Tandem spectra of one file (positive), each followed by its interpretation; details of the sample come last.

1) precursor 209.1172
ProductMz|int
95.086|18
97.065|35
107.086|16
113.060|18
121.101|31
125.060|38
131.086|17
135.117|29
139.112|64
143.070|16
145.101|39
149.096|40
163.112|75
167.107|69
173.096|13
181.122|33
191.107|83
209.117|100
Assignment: Ion formula C12H17O3+; adduct and structure open. Estimated probability 1.00. tR 1054 s.
Peaks: 209.117: C12H17O3+ precursor; 191.107: C12H15O2+ (H2O lost); 181.122: C11H17O2+ (CO lost); 173.096: C12H13O+ (2 H2O lost); 167.107: C10H15O2+ (C2H2O lost); 163.112: C11H15O+ (CH2O2 lost); 149.096: C10H13O+ (C2H4O2 lost); 145.101: C11H13+ (CH2O2 + H2O lost); 143.070: C7H11O3+ (C5H6 lost); 139.112: C9H15O+ (C3H2O2 lost); 135.117: C10H15+ (C2H2O3 lost); 131.086: C10H11+ (C2H6O3 lost); 125.060: C7H9O2+ (C5H8O lost); 121.101: C9H13+ (C3H4O3 lost); 113.060: C6H9O2+ (C6H8O lost); 107.086: C8H11+; 97.065: C6H9O+; 95.086: C7H11+

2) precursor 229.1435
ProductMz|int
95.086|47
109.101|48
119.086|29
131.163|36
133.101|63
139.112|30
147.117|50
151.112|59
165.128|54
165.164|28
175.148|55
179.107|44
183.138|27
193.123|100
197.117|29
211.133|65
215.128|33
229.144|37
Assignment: Likely formula C12H20O4 ([M+H]+, ion C12H21O4+). Estimated probability 0.78. tR 1055 s.
Peaks: 229.144: C12H21O4+ precursor; 215.128: C11H19O4+ (CH2 lost); 211.133: C12H19O3+ (H2O lost); 197.117: C11H17O3+ (CH4O lost); 193.123: C12H17O2+ (2 H2O lost); 183.138: C11H19O2+ (CH2O2 lost); 179.107: C11H15O2+ (CH6O2 lost); 165.128: C11H17O+ (CH2O2 + H2O lost); 151.112: C10H15O+ (C2H6O3 lost); 147.117: C11H15+ (CH6O4 lost); 139.112: C9H15O+ (C3H6O3 lost); 133.101: C10H13+ (C2H8O4 lost); 119.086: C9H11+; 109.101: C8H13+; 95.086: C7H11+

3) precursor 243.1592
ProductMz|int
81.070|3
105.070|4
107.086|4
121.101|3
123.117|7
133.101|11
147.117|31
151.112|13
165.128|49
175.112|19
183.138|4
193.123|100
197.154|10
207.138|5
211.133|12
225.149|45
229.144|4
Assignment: Ion formula C13H23O4+; adduct and structure open. Estimated probability 1.00. tR 1056 s.
Peaks: 225.149: C13H21O3+ (H2O lost); 211.133: C12H19O3+ (CH4O lost); 207.138: C13H19O2+ (2 H2O lost); 197.154: C12H21O2+ (CH2O2 lost); 193.123: C12H17O2+ (CH6O2 lost); 175.112: C12H15O+ (CH8O3 lost); 165.128: C11H17O+ (C2H6O3 lost); 151.112: C10H15O+ (C3H8O3 lost); 147.117: C11H15+ (C2H8O4 lost); 133.101: C10H13+; 123.117: C9H15+; 105.070: C8H9+

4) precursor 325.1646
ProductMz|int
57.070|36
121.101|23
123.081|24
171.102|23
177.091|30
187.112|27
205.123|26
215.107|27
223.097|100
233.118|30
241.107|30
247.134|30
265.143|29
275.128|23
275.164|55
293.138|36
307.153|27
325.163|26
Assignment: Ion formula C17H25O6+; adduct and structure open. Estimated probability 0.99. tR 1057 s.
Peaks: 325.163: C17H25O6+ precursor; 307.153: C17H23O5+ (H2O lost); 293.138: C16H21O5+ (CH4O lost); 275.128: C16H19O4+ (CH6O2 lost); 265.143: C15H21O4+ (C2H4O2 lost); 247.134: C15H19O3+ (C2H6O3 lost); 241.107: C12H17O5+ (C5H8O lost); 233.118: C14H17O3+ (C3H8O3 lost); 223.097: C12H15O4+; 215.107: C14H15O2+; 205.123: C13H17O2+; 187.112: C13H15O+; 177.091: C11H13O2+; 171.102: C9H15O3+; 123.081: C8H11O+; 121.101: C9H13+; 57.070: C4H9+

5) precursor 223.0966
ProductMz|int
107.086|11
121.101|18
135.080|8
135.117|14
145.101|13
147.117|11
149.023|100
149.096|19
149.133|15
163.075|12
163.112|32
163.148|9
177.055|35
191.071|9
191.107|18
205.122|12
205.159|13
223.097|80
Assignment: Ion formula C12H15O4+; adduct and structure open. Estimated probability 1.00. tR 1057 s.
Peaks: 223.097: C12H15O4+ precursor; 191.071: C11H11O3+ (CH4O lost); 177.055: C10H9O3+ (C2H6O lost); 163.075: C10H11O2+ (C2H4O2 lost); 149.096: C10H13O+ (C2H2O3 lost); 149.023: C8H5O3+ (C4H10O lost); 145.101: C11H13+ (CH2O4 lost); 135.117: C10H15+ (C2O4 lost); 135.080: C9H11O+ (C3H4O3 lost); 121.101: C9H13+; 107.086: C8H11+

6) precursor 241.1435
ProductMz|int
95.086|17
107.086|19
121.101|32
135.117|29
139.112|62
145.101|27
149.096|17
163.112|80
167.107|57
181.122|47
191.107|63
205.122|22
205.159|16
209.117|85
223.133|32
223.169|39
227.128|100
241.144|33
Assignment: Ion formula C13H21O4+; adduct and structure open. Estimated probability 1.00. tR 1057 s.
Peaks: 241.144: C13H21O4+ precursor; 227.128: C12H19O4+ (CH2 lost); 223.133: C13H19O3+ (H2O lost); 209.117: C12H17O3+ (CH4O lost); 205.122: C13H17O2+ (2 H2O lost); 191.107: C12H15O2+ (CH6O2 lost); 181.122: C11H17O2+ (C2H4O2 lost); 167.107: C10H15O2+ (C3H6O2 lost); 163.112: C11H15O+ (C2H6O3 lost); 149.096: C10H13O+ (C3H8O3 lost); 145.101: C11H13+ (C2H8O4 lost); 139.112: C9H15O+; 135.117: C10H15+; 121.101: C9H13+; 107.086: C8H11+; 95.086: C7H11+

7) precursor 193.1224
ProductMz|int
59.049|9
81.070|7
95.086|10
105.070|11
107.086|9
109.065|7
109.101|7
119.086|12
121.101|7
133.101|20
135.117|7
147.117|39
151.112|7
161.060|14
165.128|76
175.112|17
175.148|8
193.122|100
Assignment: Ion formula C12H17O2+; adduct and structure open. Estimated probability 1.00. tR 1058 s.
Peaks: 193.122: C12H17O2+ precursor; 175.112: C12H15O+ (H2O lost); 165.128: C11H17O+ (CO lost); 151.112: C10H15O+ (C2H2O lost); 147.117: C11H15+ (CH2O2 lost); 135.117: C10H15+ (C2H2O2 lost); 133.101: C10H13+ (C2H4O2 lost); 121.101: C9H13+ (C3H4O2 lost); 119.086: C9H11+ (C3H6O2 lost); 109.101: C8H13+ (C4H4O2 lost); 109.065: C7H9O+ (C5H8O lost); 107.086: C8H11+ (C4H6O2 lost); 105.070: C8H9+ (C4H8O2 lost); 95.086: C7H11+ (C5H6O2 lost); 81.070: C6H9+; 59.049: C3H7O+

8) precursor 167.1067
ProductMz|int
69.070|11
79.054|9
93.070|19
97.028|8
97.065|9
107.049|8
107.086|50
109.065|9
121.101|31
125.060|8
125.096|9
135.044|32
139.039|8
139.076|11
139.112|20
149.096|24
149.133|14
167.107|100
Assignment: Ion formula C10H15O2+; adduct and structure open. Estimated probability 1.00. tR 1059 s.
Peaks: 167.107: C10H15O2+ precursor; 149.096: C10H13O+ (H2O lost); 139.112: C9H15O+ (CO lost); 139.076: C8H11O2+ (C2H4 lost); 125.096: C8H13O+ (C2H2O lost); 125.060: C7H9O2+ (C3H6 lost); 121.101: C9H13+ (CH2O2 lost); 109.065: C7H9O+ (C3H6O lost); 107.086: C8H11+ (C2H4O2 lost); 107.049: C7H7O+ (C3H8O lost); 97.065: C6H9O+ (C4H6O lost); 97.028: C5H5O2+ (C5H10 lost); 93.070: C7H9+ (C3H6O2 lost); 79.054: C6H7+ (C4H8O2 lost); 69.070: C5H9+ (C5H6O2 lost)

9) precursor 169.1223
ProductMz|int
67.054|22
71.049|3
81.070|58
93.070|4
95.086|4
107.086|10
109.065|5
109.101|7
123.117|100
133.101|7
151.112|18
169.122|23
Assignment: Ion formula C10H17O2+; adduct and structure open. May be an in-source fragment. Estimated probability 1.00. tR 1060 s.
Peaks: 169.122: C10H17O2+ precursor; 151.112: C10H15O+ (H2O lost); 133.101: C10H13+ (2 H2O lost); 123.117: C9H15+ (CH2O2 lost); 109.101: C8H13+ (C2H4O2 lost); 109.065: C7H9O+ (C3H8O lost); 107.086: C8H11+ (C2H6O2 lost); 95.086: C7H11+ (C3H6O2 lost); 81.070: C6H9+ (C4H8O2 lost); 67.054: C5H7+

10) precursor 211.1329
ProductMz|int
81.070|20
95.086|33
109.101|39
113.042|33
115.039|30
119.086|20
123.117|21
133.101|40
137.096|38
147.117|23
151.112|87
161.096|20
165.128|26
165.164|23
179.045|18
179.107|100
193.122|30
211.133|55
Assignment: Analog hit: Methyl jasmonate | CCC=CCC1C(=O)CCC1CC(=O)OC | [M+H]+ | delta -14.0157 | -CH2. That gives C12H18O3 ([M+H]+). The formula is firmer than the structure. tR 1060 s.
Peaks: 211.133: C12H19O3+ precursor; 193.122: C12H17O2+ (H2O lost); 179.107: C11H15O2+ (CH4O lost); 165.128: C11H17O+ (CH2O2 lost); 161.096: C11H13O+ (CH6O2 lost); 151.112: C10H15O+ (C2H4O2 lost); 147.117: C11H15+ (CH2O2 + H2O lost); 137.096: C9H13O+ (C3H6O2 lost); 133.101: C10H13+ (C2H6O3 lost); 123.117: C9H15+ (C3H4O3 lost); 119.086: C9H11+ (C3H8O3 lost); 109.101: C8H13+; 95.086: C7H11+; 81.070: C6H9+

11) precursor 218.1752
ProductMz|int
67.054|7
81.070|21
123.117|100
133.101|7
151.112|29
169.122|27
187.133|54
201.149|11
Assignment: Ion formula C11H24NO3+; adduct and structure open. Likely class: Fatty Acyls. Estimated probability 1.00. tR 1061 s.
Peaks: 201.149: C11H21O3+ (NH3 lost); 187.133: C10H19O3+ (CH5N lost); 169.122: C10H17O2+ (CH7NO lost); 151.112: C10H15O+ (CH9NO2 lost); 133.101: C10H13+ (CH11NO3 lost); 123.117: C9H15+ (C2H9NO3 lost); 81.070: C6H9+; 67.054: C5H7+

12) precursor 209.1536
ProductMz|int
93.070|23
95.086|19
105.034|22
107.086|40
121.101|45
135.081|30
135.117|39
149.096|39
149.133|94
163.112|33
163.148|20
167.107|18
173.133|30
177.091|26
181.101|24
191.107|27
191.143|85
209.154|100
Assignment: Ion formula C13H21O2+; adduct and structure open. Estimated probability 1.00. tR 1062 s.
Peaks: 209.154: C13H21O2+ precursor; 191.143: C13H19O+ (H2O lost); 173.133: C13H17+ (2 H2O lost); 167.107: C10H15O2+ (C3H6 lost); 163.148: C12H19+ (CH2O2 lost); 163.112: C11H15O+ (C2H6O lost); 149.133: C11H17+ (C2H4O2 lost); 149.096: C10H13O+ (C3H8O lost); 135.117: C10H15+ (C3H6O2 lost); 135.081: C9H11O+ (C4H10O lost); 121.101: C9H13+ (C4H8O2 lost); 107.086: C8H11+; 105.034: C7H5O+; 95.086: C7H11+; 93.070: C7H9+

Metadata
Source given for the study: environmental samples
Material: algae extract 5% in marine DOM
Extract: PPL solid-phase extraction
Method: laboratory 24
Study: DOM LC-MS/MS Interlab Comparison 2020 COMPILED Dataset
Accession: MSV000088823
